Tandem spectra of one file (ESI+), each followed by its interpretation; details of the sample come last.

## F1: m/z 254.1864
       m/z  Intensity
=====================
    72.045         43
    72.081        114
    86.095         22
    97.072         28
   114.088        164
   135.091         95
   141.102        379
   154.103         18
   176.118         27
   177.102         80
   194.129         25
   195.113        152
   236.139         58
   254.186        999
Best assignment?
Composition C13H24N3O2+; not identified further. This ion alone may not settle the call. RT 6.8 min.
Annotated peaks: m/z 254.186 C13H24N3O2+ precursor; m/z 195.113 C10H15N2O2+ (C3H9N lost); m/z 194.129 C10H16N3O+ (C3H8O lost); m/z 177.102 C10H13N2O+ (C3H11NO lost); m/z 176.118 C10H14N3+ (C3H10O2 lost); m/z 141.102 C7H13N2O+; m/z 135.091 C8H11N2+; m/z 86.095 C5H12N+; m/z 72.081 C4H10N+; m/z 72.045 C3H6NO+

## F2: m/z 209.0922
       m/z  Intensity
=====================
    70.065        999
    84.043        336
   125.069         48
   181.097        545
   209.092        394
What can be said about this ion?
Composition C10H13N2O3+; not identified further. Likely class: Carboxylic acids and derivatives. RT 6.8 min.
Ranked candidates: 1,7-diazatricyclo[7.3.0.03,7]dodecane-2,6,8-trione, O=C1C2CCC(=O)N2C(=O)C2CCCN12 as [M+H]+: 0.21; Cyclo(Pro-Glu), O=C(O)CCC1NC(=O)C2CCCN2C1=O as [M+H-H2O]+: 0.10; PyroGlu-Pro, O=C1CCC(C(=O)N2CCCC2C(=O)O)N1 as [M+H-H2O]+: 0.06; other: 0.63
Annotated peaks: m/z 209.092 C10H13N2O3+ precursor; m/z 181.097 C9H13N2O2+ (CO lost); m/z 84.043 C4H6NO+; m/z 70.065 C4H8N+

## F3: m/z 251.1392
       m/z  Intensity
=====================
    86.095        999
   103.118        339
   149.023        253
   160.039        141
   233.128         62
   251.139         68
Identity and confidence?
Composition C13H19N2O3+; not identified further. This ion alone may not settle the call. RT 6.9 min.
Annotated peaks: m/z 251.139 C13H19N2O3+ precursor; m/z 233.128 C13H17N2O2+ (H2O lost); m/z 149.023 C8H5O3+; m/z 86.095 C5H12N+

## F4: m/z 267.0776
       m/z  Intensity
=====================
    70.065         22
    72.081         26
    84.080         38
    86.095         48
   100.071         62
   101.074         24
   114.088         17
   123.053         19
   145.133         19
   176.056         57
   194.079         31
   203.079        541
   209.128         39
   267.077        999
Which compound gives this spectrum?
Ion C10H16N2NaO3S+, likely [M+Na]+ of C10H16N2O3S; structure open. Likely class: Carboxylic acids and derivatives. This ion alone may not settle the call. RT 6.9 min.
Annotated peaks: m/z 267.077 C10H16N2NaO3S+ precursor; m/z 203.079 C9H12N2NaO2+ (CH4OS lost); m/z 194.079 C8H13NNaO3+ (C2H3NS lost); m/z 176.056 C7H9N2NaO2+•; m/z 86.095 C5H12N+; m/z 84.080 C5H10N+; m/z 72.081 C4H10N+; m/z 70.065 C4H8N+

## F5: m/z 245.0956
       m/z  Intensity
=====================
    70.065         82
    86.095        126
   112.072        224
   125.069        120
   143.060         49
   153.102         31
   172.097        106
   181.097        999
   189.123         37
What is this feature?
Ion C10H17N2O3S+, likely [M+H]+ of C10H16N2O3S; structure open. Likely class: Carboxylic acids and derivatives. RT 6.9 min.
Ranked candidates for C10H16N2O3S [M+H]+: Cyclo(L-Pro-OMet), C[S+]([O-])CCC1NC(=O)C2CCCN2C1=O: 0.50; other: 0.50
Annotated peaks: m/z 181.097 C9H13N2O2+ (CH4OS lost); m/z 172.097 C8H14NO3+ (C2H3NS lost); m/z 143.060 C9H7N2+; m/z 86.095 C5H12N+; m/z 70.065 C4H8N+

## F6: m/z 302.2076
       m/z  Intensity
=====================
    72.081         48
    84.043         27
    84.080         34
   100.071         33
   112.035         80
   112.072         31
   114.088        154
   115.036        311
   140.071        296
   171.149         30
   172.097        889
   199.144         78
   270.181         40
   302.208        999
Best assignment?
Ion C14H28N3O4+, likely [M+H]+ of C14H27N3O4; structure open. Likely class: Carboxylic acids and derivatives. RT 6.9 min.
Ranked candidates for C14H27N3O4 [M+H]+: COC(=O)CCC(=O)NCCCNCCCCNC(C)=O (in silico): 0.15; other: 0.85
Annotated peaks: m/z 302.208 C14H28N3O4+ precursor; m/z 199.144 C10H19N2O2+; m/z 172.097 C8H14NO3+; m/z 140.071 C7H10NO2+; m/z 72.081 C4H10N+

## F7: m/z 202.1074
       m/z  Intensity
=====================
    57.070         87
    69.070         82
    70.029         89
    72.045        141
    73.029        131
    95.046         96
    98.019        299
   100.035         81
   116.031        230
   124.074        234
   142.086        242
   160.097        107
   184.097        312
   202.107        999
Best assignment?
Composition C9H16NO4+; not identified further. Likely class: Organooxygen compounds. RT 6.9 min.
Annotated peaks: m/z 202.107 C9H16NO4+ precursor; m/z 184.097 C9H14NO3+ (H2O lost); m/z 160.097 C7H14NO3+ (C2H2O lost); m/z 142.086 C7H12NO2+ (C2H4O2 lost); m/z 73.029 C3H5O2+; m/z 72.045 C3H6NO+; m/z 70.029 C3H4NO+; m/z 69.070 C5H9+; m/z 57.070 C4H9+

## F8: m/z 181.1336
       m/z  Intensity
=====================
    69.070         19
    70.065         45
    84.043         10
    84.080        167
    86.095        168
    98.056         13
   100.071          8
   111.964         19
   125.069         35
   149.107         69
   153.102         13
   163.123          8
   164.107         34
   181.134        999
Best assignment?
Composition C10H17N2O+; not identified further. RT 7.0 min.
Annotated peaks: m/z 181.134 C10H17N2O+ precursor; m/z 164.107 C10H14NO+ (NH3 lost); m/z 163.123 C10H15N2+ (H2O lost); m/z 153.102 C8H13N2O+ (C2H4 lost); m/z 149.107 C9H13N2+ (CH4O lost); m/z 86.095 C5H12N+ (C5H5NO lost); m/z 84.080 C5H10N+ (C5H7NO lost); m/z 84.043 C4H6NO+ (C6H11N lost); m/z 70.065 C4H8N+; m/z 69.070 C5H9+

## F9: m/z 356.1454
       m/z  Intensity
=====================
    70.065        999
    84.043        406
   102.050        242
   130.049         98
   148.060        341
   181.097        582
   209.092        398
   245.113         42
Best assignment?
Ion C15H22N3O7+, likely [M+H]+ of C15H21N3O7; structure open. Likely class: Polypeptides. RT 7.0 min.
Ranked candidates: O=C(O)CCC(NC(=O)C1CCCN1C(=O)C1CCC(=O)N1)C(=O)O as [M+H]+ (in silico): 0.18; Glu-Pro-Glu, NC(CCC(=O)O)C(=O)N1CCCC1C(=O)NC(CCC(=O)O)C(=O)O as [M+H-H2O]+: 0.04; other: 0.78
Annotated peaks: m/z 209.092 C10H13N2O3+; m/z 181.097 C9H13N2O2+; m/z 148.060 C5H10NO4+; m/z 130.049 C5H8NO3+; m/z 84.043 C4H6NO+; m/z 70.065 C4H8N+

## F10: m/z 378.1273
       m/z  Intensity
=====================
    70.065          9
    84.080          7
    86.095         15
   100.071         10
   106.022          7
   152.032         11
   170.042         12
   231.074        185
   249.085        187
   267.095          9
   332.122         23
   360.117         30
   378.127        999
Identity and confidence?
Ion C15H21N3NaO7+, likely [M+Na]+ of C15H21N3O7; structure open. Likely class: Carboxylic acids and derivatives. RT 7.0 min.
Ranked candidates for C15H21N3O7 [M+Na]+: O=C(O)CCC(NC(=O)CCC1NC(=O)C2CCCN2C1=O)C(=O)O (in silico): 0.07; O=C(O)CCC(NC(=O)C1CCCN1C(=O)C1CCC(=O)N1)C(=O)O (in silico): 0.04; other: 0.89
Annotated peaks: m/z 378.127 C15H21N3NaO7+ precursor; m/z 249.085 C10H14N2NaO4+; m/z 231.074 C10H12N2NaO3+; m/z 170.042 C5H9NNaO4+; m/z 152.032 C5H7NNaO3+; m/z 86.095 C5H12N+; m/z 70.065 C4H8N+

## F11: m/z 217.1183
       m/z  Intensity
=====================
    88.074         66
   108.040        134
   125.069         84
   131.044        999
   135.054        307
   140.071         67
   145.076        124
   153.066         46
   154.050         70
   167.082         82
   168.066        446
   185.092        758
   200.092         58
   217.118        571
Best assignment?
Composition C9H17N2O4+; not identified further. RT 7.1 min.
Annotated peaks: m/z 217.118 C9H17N2O4+ precursor; m/z 200.092 C9H14NO4+ (NH3 lost); m/z 185.092 C8H13N2O3+ (CH4O lost); m/z 168.066 C8H10NO3+ (CH7NO lost); m/z 167.082 C8H11N2O2+ (CH6O2 lost); m/z 154.050 C7H8NO3+ (C2H9NO lost); m/z 153.066 C7H9N2O2+ (C2H8O2 lost); m/z 145.076 C9H9N2+ (H8O4 lost); m/z 140.071 C7H10NO2+ (C2H7NO2 lost); m/z 135.054 C7H7N2O+ (C2H10O3 lost); m/z 131.044 C4H7N2O3+ (C5H10O lost)

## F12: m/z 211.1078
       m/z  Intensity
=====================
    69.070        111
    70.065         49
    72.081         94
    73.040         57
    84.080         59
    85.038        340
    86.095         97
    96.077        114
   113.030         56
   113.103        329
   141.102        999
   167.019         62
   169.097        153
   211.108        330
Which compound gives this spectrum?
Composition C10H15N2O3+; not identified further. This ion alone may not settle the call. RT 7.1 min.
Annotated peaks: m/z 211.108 C10H15N2O3+ precursor; m/z 169.097 C8H13N2O2+ (C2H2O lost); m/z 141.102 C7H13N2O+ (C3H2O2 lost); m/z 86.095 C5H12N+; m/z 85.038 C3H5N2O+; m/z 84.080 C5H10N+; m/z 73.040 C2H5N2O+; m/z 72.081 C4H10N+; m/z 70.065 C4H8N+; m/z 69.070 C5H9+

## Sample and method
Species: Caenorhabditis elegans
Mass spectrometer: Q Exactive HF
Study design: Comparative metabolomics of C. elegans mutants lacking lysosome-related organelles (glo-1) or carboxylesterases (cest genes) against wild type, to find which modular ascarosides and glucosides depend on them. Worm body (endo) and spent medium (exo) extracts were analysed.
Sample metadata: genotype: cest-33 mutant; material: spent medium (exo-metabolome); method: positive ion mode
Title: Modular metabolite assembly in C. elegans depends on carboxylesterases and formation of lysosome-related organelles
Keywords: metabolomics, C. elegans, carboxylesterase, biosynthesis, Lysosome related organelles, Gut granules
